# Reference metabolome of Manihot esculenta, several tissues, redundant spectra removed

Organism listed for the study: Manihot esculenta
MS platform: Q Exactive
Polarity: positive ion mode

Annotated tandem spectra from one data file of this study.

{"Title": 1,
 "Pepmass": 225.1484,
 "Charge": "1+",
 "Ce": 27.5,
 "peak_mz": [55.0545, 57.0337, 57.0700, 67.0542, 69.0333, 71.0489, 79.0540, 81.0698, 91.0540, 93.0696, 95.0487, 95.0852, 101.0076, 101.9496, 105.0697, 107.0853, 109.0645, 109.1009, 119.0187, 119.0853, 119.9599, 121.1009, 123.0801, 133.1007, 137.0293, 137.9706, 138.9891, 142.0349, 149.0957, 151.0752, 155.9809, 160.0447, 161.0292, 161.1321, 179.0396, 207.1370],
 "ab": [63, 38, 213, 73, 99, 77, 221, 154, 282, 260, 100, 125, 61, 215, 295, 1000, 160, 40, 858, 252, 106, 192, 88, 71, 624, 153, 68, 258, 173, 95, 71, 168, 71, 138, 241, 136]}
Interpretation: Assigned ions: 107.0853 C8H11+, 105.0697 C8H9+, 93.0696 C7H9+, 91.0540 C7H7+. Ion C13H21O3+, likely [M+H]+ of C13H20O3; structure open. (p = 0.91)

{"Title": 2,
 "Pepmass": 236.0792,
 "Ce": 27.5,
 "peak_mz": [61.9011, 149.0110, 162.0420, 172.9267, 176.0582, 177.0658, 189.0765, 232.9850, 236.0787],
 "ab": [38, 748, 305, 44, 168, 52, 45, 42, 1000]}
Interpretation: No annotation.

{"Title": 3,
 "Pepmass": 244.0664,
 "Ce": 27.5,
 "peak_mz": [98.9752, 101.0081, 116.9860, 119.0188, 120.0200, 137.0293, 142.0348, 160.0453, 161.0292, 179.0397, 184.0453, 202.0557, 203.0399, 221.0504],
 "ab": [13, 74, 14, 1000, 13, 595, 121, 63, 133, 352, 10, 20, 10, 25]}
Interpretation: No annotation.

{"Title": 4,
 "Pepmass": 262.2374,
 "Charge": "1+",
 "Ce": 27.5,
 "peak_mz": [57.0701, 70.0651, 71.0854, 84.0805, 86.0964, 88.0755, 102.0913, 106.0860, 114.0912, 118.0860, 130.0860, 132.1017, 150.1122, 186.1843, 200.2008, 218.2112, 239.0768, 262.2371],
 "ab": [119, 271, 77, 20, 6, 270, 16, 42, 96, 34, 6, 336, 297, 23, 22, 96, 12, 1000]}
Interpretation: Assigned ions: 150.1122 C6H16NO3+, 132.1017 C6H14NO2+, 114.0912 C6H12NO+, 88.0755 C4H10NO+, 70.0651 C4H8N+, 57.0701 C4H9+. The ion is C14H32NO3+. Likely class: Organonitrogen compounds. (p = 1.00)

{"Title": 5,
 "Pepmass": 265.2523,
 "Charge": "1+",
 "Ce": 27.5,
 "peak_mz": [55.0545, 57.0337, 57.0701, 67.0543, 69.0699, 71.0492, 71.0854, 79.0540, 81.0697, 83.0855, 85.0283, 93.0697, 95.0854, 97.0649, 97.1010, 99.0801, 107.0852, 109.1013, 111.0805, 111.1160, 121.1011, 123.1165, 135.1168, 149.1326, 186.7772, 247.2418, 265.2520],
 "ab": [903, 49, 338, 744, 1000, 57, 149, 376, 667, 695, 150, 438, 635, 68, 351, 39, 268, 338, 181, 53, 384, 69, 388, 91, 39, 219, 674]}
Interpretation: Main product ions: 95.0854 C7H11+, 83.0855 C6H11+, 81.0697 C6H9+, 69.0699 C5H9+, 67.0543 C5H7+, 55.0545 C4H7+. Lipid FA 18:1 (C18H34O2, [M+H-H2O]+), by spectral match. Double-bond position and branching are not determined. (fatty acid)

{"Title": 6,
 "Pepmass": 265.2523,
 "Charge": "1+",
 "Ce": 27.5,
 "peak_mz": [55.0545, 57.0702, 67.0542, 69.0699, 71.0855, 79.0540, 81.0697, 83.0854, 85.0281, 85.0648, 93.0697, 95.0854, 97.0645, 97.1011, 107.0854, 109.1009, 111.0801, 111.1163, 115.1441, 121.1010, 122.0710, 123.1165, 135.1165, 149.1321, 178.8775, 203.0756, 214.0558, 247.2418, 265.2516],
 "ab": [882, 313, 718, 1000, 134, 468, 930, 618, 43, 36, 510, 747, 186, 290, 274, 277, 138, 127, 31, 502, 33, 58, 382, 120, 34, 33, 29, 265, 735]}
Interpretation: Fragments: 81.0697 C6H9+, 69.0699 C5H9+, 55.0545 C4H7+. C18H34O2, seen as [M+H-H2O]+: FA 18:1. Class: fatty acid.

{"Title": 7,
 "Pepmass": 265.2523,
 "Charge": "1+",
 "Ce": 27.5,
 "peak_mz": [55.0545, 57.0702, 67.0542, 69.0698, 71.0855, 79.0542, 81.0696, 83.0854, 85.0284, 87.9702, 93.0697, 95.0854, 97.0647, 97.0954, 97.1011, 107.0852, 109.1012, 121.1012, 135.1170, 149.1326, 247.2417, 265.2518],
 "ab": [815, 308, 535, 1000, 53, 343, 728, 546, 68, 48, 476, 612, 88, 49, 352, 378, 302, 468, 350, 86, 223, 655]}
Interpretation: Peaks explained: 95.0854 C7H11+, 81.0696 C6H9+, 69.0698 C5H9+, 55.0545 C4H7+. Lipid FA 18:1 (C18H34O2, [M+H-H2O]+), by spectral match. (fatty acid)

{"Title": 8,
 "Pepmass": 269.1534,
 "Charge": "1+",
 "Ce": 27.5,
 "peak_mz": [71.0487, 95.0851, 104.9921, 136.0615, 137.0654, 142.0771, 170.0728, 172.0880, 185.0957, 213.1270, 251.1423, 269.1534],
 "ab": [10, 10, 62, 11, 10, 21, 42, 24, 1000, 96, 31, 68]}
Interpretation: Peaks explained: 213.1270 C15H17O+, 185.0957 C13H13O+. The ion is C18H21O2+. (p = 0.98)

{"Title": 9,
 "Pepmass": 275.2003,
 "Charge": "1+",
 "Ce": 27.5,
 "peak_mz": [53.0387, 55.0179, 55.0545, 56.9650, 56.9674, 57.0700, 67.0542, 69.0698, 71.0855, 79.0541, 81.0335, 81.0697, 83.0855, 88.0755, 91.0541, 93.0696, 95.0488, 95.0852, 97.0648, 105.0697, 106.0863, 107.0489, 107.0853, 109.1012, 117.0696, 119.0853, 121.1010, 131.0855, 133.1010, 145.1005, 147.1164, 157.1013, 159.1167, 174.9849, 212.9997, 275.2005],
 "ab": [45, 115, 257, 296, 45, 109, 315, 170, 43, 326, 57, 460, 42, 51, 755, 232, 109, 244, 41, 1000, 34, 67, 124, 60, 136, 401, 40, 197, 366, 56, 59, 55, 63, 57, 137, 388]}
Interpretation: Main product ions: 105.0697 C8H9+, 91.0541 C7H7+, 81.0697 C6H9+. The ion is C18H27O2+. Likely class: Fatty Acyls. (p = 1.00)

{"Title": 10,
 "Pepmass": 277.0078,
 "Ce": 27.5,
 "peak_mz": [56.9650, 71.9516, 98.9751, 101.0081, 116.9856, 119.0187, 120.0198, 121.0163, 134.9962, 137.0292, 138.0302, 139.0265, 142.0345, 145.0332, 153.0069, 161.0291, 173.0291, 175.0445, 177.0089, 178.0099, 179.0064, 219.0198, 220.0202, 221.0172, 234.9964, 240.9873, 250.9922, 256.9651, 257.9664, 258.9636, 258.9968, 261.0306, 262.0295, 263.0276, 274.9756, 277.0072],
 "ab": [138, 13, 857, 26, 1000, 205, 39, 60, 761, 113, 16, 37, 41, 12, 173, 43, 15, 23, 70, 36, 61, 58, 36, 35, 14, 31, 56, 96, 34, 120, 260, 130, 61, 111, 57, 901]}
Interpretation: No annotation.

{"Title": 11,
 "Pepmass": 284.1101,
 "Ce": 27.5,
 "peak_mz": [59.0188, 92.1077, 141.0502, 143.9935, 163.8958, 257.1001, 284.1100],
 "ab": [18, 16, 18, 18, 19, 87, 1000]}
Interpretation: No confident match or formula.

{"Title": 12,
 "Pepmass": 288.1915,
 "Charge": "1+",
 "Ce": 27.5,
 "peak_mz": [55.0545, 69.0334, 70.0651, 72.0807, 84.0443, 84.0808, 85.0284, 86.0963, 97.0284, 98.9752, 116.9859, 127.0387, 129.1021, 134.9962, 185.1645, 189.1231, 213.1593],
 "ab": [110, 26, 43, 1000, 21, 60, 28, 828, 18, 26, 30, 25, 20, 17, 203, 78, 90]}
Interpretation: Fragment formulas: 86.0963 C5H12N+, 72.0807 C4H10N+. Ion C13H26N3O4+, likely [M+H]+ of C13H25N3O4; structure open. Likely class: Polypeptides. (p = 0.98).
Structure candidates for C13H25N3O4 [M+H]+, most likely first: Ile-Val-Gly, CCC(C)C(N)C(=O)NC(C(=O)NCC(=O)O)C(C)C 43%; Val-Ile-Gly, CCC(C)C(NC(=O)C(N)C(C)C)C(=O)NCC(=O)O 4%; not listed 53%

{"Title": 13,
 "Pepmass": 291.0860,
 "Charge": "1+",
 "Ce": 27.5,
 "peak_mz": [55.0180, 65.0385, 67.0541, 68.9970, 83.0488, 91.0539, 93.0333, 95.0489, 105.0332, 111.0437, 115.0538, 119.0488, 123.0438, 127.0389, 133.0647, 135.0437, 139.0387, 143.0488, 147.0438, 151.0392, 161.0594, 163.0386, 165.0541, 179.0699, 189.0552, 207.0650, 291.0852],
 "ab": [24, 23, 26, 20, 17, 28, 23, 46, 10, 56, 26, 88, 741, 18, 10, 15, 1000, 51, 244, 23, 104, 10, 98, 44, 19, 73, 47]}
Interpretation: Peaks explained: 165.0541 C9H9O3+, 161.0594 C10H9O2+, 147.0438 C9H7O2+, 139.0387 C7H7O3+, 123.0438 C7H7O2+, 119.0488 C8H7O+. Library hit: epicatechin; C15H14O6; [M+H]+; Oc1cc(O)c2c(c1)OC(c1ccc(O)c(O)c1)C(O)C2. Could also be 3`,4,4`,5,7-Pentahydroxyflavan (Oc1cc(O)c2c(c1)OC(c1ccc(O)c(O)c1)CC2O). Belongs to Phenylpropanoids and polyketides > Flavonoids.

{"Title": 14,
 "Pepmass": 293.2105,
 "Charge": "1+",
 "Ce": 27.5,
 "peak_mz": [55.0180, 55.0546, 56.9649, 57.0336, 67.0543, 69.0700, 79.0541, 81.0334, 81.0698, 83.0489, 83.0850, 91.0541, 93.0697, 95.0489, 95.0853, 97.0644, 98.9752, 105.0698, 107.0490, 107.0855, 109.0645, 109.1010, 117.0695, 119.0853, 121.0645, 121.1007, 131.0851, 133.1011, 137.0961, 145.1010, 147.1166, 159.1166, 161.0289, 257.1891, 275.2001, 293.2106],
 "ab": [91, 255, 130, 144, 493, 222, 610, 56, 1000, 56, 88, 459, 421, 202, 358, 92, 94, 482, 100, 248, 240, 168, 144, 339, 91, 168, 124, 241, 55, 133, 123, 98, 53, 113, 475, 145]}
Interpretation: Main product ions: 275.2001 C18H27O2+, 105.0698 C8H9+, 91.0541 C7H7+, 81.0698 C6H9+, 79.0541 C6H7+, 67.0543 C5H7+. The ion is C18H29O3+. (p = 1.00)

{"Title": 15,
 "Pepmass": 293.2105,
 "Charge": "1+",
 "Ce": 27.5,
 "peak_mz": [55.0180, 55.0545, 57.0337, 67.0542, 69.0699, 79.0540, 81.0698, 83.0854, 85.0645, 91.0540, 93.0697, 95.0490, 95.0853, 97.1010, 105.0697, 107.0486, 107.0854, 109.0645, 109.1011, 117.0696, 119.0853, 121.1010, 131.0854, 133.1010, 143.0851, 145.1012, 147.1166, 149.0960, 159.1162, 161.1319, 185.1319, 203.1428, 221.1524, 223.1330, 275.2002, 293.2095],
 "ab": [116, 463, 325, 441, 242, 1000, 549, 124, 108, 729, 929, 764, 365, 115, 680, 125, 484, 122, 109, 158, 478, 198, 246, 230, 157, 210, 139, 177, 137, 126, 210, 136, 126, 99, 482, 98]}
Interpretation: Fragment formulas: 95.0490 C6H7O+, 93.0697 C7H9+, 91.0540 C7H7+, 79.0540 C6H7+. The ion is C18H29O3+. (p = 1.00)

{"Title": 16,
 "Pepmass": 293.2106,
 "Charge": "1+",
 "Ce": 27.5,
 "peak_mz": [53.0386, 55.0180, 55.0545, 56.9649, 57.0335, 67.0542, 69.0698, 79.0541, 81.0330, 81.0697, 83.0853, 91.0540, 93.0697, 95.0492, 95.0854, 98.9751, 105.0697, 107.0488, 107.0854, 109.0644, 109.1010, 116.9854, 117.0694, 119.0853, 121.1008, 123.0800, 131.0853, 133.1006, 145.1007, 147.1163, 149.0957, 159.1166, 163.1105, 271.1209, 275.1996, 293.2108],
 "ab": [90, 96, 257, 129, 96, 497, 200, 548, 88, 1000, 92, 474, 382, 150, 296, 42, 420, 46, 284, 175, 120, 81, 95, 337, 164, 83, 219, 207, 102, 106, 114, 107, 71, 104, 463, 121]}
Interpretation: Fragment formulas: 81.0697 C6H9+, 79.0541 C6H7+. The ion is C18H29O3+. (p = 1.00)

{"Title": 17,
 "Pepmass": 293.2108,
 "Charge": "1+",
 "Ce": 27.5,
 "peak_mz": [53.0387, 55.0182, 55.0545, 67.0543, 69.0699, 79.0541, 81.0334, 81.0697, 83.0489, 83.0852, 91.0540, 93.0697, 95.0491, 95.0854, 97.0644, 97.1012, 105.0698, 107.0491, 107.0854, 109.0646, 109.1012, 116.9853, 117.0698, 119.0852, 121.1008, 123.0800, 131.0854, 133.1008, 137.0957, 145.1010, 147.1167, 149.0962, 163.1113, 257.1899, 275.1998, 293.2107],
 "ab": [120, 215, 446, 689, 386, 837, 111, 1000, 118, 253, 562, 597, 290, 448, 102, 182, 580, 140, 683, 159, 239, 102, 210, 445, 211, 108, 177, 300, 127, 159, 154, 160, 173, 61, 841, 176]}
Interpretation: Fragment formulas: 275.1998 C18H27O2+, 107.0854 C8H11+, 93.0697 C7H9+, 81.0697 C6H9+, 79.0541 C6H7+, 67.0543 C5H7+. The ion is C18H29O3+. Likely class: Fatty Acyls. (p = 1.00)

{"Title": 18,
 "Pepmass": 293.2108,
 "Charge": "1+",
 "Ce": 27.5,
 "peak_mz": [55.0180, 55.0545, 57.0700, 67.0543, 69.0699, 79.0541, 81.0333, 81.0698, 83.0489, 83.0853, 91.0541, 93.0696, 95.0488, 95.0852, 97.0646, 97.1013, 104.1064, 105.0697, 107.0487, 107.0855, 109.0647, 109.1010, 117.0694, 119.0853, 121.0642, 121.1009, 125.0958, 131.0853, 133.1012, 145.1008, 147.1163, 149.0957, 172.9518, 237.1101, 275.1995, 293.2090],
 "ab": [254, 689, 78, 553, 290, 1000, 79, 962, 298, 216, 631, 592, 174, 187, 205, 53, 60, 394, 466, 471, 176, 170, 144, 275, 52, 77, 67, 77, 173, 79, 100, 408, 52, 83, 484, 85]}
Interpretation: Fragment formulas: 81.0698 C6H9+, 79.0541 C6H7+. The ion is C18H29O3+. (p = 1.00)
